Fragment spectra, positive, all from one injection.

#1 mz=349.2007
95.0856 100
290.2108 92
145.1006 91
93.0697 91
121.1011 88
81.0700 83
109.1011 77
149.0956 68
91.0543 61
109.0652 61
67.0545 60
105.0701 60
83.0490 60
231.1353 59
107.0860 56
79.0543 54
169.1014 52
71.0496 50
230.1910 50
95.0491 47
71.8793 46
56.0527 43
The ion is C20H29O5+. Estimated probability 0.91. Eluted at 3.2 min.

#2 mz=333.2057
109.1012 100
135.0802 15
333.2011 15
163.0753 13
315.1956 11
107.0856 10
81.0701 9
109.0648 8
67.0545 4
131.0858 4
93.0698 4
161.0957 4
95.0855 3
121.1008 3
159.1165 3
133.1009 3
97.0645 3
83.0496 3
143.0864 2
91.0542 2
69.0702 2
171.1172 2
The ion is C20H29O4+. Estimated probability 1.00. Eluted at 3.2 min.

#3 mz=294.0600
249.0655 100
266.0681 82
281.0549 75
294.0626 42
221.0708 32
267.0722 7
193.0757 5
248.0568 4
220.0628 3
No confident match or formula. Eluted at 3.2 min.

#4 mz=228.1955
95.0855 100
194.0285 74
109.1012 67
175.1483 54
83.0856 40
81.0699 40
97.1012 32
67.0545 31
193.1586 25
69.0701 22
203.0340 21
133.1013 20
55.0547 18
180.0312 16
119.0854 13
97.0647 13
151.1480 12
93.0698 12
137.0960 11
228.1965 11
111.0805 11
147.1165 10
The ion is C13H26NO2+. Estimated probability 1.00. Eluted at 3.2 min.

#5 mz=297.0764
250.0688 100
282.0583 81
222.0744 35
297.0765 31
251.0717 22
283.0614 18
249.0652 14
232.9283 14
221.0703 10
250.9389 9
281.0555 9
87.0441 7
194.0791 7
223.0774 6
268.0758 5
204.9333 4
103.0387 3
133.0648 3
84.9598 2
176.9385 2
Unknown. Eluted at 3.3 min.

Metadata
Source given for the study: environmental samples
MS platform: Q Exactive
Preparation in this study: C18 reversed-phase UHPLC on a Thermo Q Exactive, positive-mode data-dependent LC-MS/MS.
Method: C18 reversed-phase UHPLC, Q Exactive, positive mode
Project: EMP 500 Metabolomics
Accession: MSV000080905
